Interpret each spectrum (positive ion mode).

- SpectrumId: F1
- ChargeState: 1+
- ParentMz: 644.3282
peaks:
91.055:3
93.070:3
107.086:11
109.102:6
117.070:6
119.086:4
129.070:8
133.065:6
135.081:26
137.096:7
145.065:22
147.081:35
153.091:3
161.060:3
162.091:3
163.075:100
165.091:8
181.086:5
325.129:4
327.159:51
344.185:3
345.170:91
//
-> Likely formula C31H46O13 ([M+NH4]+, ion C31H50NO13+). It comes off at 6.1 min.
Peak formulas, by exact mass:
- m/z 107.086 C8H11+
- m/z 109.102 C8H13+
- m/z 117.070 C9H9+
- m/z 129.070 C10H9+
- m/z 133.065 C9H9O+
- m/z 137.096 C9H13O+
- m/z 145.065 C10H9O+
- m/z 181.086 C10H13O3+
- m/z 325.129 C16H21O7+
- m/z 327.159 C20H23O4+
- m/z 345.170 C20H25O5+

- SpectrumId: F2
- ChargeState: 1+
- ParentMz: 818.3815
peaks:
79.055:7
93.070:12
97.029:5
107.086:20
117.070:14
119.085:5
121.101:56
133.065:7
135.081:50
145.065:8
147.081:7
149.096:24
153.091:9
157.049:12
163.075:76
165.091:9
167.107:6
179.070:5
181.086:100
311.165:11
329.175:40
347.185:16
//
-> Likely formula C38H56O18 ([M+NH4]+, ion C38H60NO18+). This ion alone may not settle the call. It comes off at 6.3 min.
Peak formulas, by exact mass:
- m/z 79.055 C6H7+
- m/z 93.070 C7H9+
- m/z 97.029 C5H5O2+
- m/z 107.086 C8H11+
- m/z 117.070 C9H9+
- m/z 119.085 C9H11+
- m/z 133.065 C9H9O+
- m/z 145.065 C10H9O+
- m/z 153.091 C9H13O2+
- m/z 157.049 C7H9O4+
- m/z 179.070 C10H11O3+
- m/z 181.086 C10H13O3+
- m/z 311.165 C20H23O3+
- m/z 329.175 C20H25O4+
- m/z 347.185 C20H27O5+

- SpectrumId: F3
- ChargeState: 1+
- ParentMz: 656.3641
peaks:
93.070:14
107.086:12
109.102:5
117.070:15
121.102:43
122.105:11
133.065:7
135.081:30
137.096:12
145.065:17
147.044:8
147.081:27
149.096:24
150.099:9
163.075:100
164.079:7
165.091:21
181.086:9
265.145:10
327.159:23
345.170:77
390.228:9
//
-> Likely formula C33H50O12 ([M+NH4]+, ion C33H54NO12+). It comes off at 6.3 min.
Peak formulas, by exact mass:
- m/z 93.070 C7H9+
- m/z 107.086 C8H11+
- m/z 109.102 C8H13+
- m/z 117.070 C9H9+
- m/z 133.065 C9H9O+
- m/z 137.096 C9H13O+
- m/z 145.065 C10H9O+
- m/z 147.044 C9H7O2+
- m/z 181.086 C10H13O3+
- m/z 265.145 C15H21O4+
- m/z 327.159 C20H23O4+
- m/z 345.170 C20H25O5+
- m/z 390.228 C22H32NO5+

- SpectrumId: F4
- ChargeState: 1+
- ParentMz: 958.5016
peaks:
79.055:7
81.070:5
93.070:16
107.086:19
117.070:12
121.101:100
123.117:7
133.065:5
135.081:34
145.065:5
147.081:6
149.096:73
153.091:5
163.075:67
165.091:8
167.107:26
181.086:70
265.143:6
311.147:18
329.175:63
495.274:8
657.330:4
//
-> Likely formula C47H72O19 ([M+NH4]+, ion C47H76NO19+). It comes off at 6.4 min.
Peak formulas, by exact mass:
- m/z 79.055 C6H7+
- m/z 81.070 C6H9+
- m/z 93.070 C7H9+
- m/z 107.086 C8H11+
- m/z 117.070 C9H9+
- m/z 123.117 C9H15+
- m/z 133.065 C9H9O+
- m/z 145.065 C10H9O+
- m/z 153.091 C9H13O2+
- m/z 181.086 C10H13O3+
- m/z 265.143 C15H21O4+
- m/z 329.175 C20H25O4+
- m/z 495.274 C30H39O6+
- m/z 657.330 C29H53O16+

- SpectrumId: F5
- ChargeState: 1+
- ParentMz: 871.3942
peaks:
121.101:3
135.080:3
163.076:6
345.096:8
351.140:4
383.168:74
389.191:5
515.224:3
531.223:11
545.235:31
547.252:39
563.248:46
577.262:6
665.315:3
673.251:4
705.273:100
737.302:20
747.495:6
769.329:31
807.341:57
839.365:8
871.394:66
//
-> Not annotated. It comes off at 6.4 min.

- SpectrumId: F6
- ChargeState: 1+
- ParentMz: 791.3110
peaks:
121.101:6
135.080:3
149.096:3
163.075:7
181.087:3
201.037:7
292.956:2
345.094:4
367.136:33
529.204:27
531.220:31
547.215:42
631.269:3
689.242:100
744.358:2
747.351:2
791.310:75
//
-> Unassigned. It comes off at 6.5 min.

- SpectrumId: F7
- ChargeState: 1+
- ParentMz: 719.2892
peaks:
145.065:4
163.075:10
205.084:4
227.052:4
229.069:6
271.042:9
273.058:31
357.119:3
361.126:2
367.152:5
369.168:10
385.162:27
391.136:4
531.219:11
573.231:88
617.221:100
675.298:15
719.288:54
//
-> Likely formula C34H48O15 ([M+Na]+, ion C34H48NaO15+). It comes off at 6.5 min.
Peak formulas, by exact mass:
- m/z 205.084 C10H14NaO3+
- m/z 229.069 C8H14NaO6+
- m/z 271.042 C9H12NaO8+
- m/z 273.058 C9H14NaO8+
- m/z 367.152 C20H24NaO5+
- m/z 369.168 C20H26NaO5+
- m/z 385.162 C20H26NaO6+
- m/z 531.219 C26H36NaO10+
- m/z 573.231 C28H38NaO11+
- m/z 675.298 C33H48NaO13+ (CO2 lost)
- m/z 719.288 precursor

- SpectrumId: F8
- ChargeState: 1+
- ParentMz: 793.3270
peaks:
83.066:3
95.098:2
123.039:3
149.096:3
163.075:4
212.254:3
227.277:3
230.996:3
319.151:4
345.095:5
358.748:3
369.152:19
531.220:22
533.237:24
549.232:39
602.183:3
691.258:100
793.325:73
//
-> Likely formula C37H54O17 ([M+Na]+, ion C37H54NaO17+). It comes off at 6.6 min.
Peak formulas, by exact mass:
- m/z 345.095 C16H18NaO7+
- m/z 369.152 C16H26NaO8+
- m/z 531.220 C26H36NaO10+
- m/z 793.325 precursor

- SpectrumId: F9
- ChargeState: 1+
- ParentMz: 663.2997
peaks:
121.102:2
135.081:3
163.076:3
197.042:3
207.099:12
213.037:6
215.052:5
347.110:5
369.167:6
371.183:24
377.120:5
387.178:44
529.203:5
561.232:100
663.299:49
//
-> Likely formula C32H48O13 ([M+Na]+, ion C32H48NaO13+). It comes off at 6.7 min.
Peak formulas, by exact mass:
- m/z 207.099 C10H16NaO3+
- m/z 213.037 C7H10NaO6+
- m/z 215.052 C7H12NaO6+
- m/z 347.110 C16H20NaO7+
- m/z 369.167 C20H26NaO5+
- m/z 371.183 C20H28NaO5+
- m/z 377.120 C17H22NaO8+
- m/z 387.178 C20H28NaO6+
- m/z 529.203 C26H34NaO10+
- m/z 663.299 precursor

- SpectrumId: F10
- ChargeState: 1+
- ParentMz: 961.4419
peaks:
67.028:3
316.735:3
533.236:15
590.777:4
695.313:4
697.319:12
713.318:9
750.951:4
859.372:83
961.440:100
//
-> Not annotated. It comes off at 6.7 min.

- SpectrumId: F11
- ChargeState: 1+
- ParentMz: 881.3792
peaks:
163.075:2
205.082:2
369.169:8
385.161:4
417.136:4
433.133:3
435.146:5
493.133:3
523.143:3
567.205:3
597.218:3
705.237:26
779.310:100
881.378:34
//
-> No confident match or formula. It comes off at 6.7 min.

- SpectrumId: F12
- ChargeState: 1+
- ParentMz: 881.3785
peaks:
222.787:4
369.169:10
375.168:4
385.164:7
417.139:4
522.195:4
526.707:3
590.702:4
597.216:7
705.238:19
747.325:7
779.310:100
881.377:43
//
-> Unassigned. It comes off at 6.8 min.

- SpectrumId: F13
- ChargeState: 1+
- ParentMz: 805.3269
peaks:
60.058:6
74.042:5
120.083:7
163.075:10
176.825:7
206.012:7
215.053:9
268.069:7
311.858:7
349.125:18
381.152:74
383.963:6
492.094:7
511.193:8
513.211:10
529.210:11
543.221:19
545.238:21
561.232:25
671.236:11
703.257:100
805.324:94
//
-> Unknown. It comes off at 6.8 min.

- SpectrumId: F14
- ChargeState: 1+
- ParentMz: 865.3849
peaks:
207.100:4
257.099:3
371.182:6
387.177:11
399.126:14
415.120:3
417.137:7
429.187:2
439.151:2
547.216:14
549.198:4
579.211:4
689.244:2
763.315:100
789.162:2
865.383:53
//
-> Not annotated. It comes off at 7.0 min.

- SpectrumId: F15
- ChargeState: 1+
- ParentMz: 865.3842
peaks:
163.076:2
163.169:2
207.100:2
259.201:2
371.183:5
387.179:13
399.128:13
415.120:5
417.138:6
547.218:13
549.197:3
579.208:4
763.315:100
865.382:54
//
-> No annotation. It comes off at 7.0 min.

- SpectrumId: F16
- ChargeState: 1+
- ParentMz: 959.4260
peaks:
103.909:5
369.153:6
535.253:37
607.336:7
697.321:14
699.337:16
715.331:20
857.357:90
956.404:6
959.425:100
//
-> Unknown. It comes off at 7.1 min.

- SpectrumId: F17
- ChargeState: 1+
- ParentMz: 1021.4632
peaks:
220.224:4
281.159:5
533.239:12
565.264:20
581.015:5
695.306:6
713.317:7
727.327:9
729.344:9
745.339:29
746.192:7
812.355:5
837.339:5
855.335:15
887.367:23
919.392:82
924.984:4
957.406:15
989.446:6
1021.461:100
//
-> Unassigned. It comes off at 7.2 min.

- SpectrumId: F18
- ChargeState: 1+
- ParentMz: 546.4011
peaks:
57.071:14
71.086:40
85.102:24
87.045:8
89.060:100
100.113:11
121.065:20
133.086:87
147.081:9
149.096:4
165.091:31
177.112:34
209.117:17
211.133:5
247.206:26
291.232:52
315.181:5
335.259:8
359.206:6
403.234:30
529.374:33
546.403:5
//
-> The ion is C29H56NO8+. It comes off at 7.2 min.
Peak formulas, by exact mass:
- m/z 57.071 C4H9+
- m/z 71.086 C5H11+
- m/z 85.102 C6H13+
- m/z 87.045 C4H7O2+
- m/z 121.065 C8H9O+
- m/z 209.117 C12H17O3+
- m/z 211.133 C12H19O3+
- m/z 247.206 C17H27O+
- m/z 291.232 C19H31O2+
- m/z 315.181 C16H27O6+
- m/z 359.206 C18H31O7+
- m/z 403.234 C20H35O8+
- m/z 529.374 C29H53O8+ (NH3 lost)
- m/z 546.403 precursor

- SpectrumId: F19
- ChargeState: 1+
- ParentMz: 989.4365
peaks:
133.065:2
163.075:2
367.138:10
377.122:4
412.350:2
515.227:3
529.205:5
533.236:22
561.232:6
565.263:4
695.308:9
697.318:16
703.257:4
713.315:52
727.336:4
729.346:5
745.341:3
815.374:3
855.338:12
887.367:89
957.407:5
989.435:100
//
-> No annotation. It comes off at 7.3 min.

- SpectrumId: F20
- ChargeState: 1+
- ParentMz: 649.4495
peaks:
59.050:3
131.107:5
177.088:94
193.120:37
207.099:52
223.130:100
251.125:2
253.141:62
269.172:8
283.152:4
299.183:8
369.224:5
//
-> No confident match or formula. It comes off at 7.5 min.

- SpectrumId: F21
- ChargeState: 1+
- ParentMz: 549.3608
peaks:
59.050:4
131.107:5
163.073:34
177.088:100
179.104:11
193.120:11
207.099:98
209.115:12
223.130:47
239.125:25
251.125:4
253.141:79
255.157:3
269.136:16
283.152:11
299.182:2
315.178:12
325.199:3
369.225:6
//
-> Not annotated. It comes off at 7.5 min.

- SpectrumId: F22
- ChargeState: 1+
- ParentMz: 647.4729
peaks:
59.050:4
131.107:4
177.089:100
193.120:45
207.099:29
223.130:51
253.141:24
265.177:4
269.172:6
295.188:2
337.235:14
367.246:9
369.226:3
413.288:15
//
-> Not annotated. It comes off at 7.6 min.

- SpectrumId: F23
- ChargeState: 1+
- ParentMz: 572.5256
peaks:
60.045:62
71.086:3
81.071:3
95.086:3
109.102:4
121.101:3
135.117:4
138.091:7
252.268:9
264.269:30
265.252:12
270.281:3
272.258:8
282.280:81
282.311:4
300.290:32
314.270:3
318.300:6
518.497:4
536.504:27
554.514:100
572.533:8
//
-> Likely formula C34H69NO5 ([M+H]+, ion C34H70NO5+). It comes off at 7.8 min.
Peak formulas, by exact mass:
- m/z 60.045 C2H6NO+
- m/z 138.091 C8H12NO+
- m/z 252.268 C17H34N+
- m/z 264.269 C18H34N+
- m/z 265.252 C18H33O+
- m/z 272.258 C16H34NO2+
- m/z 282.280 C18H36NO+
- m/z 300.290 C18H38NO2+
- m/z 318.300 C18H40NO3+
- m/z 536.504 C34H66NO3+ (2 H2O lost)
- m/z 554.514 C34H68NO4+ (H2O lost)

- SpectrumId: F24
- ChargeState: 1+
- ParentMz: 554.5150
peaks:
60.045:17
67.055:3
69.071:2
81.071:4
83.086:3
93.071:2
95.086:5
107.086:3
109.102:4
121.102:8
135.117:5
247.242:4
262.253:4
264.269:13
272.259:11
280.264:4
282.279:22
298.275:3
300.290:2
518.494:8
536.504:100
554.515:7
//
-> The ion is C34H68NO4+. Co-elutes with F23, which gives this ion as a fragment: possibly formed in the source. It comes off at 7.9 min.
Peak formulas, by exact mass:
- m/z 60.045 C2H6NO+
- m/z 95.086 C7H11+
- m/z 109.102 C8H13+
- m/z 135.117 C10H15+
- m/z 247.242 C18H31+
- m/z 264.269 C18H34N+
- m/z 272.259 C16H34NO2+
- m/z 282.279 C18H36NO+
- m/z 518.494 C34H64NO2+ (2 H2O lost)
- m/z 536.504 C34H66NO3+ (H2O lost)
- m/z 554.515 precursor

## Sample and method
Organism: Penstemon hirsutus
Instrument: Orbitrap Fusion
Sample: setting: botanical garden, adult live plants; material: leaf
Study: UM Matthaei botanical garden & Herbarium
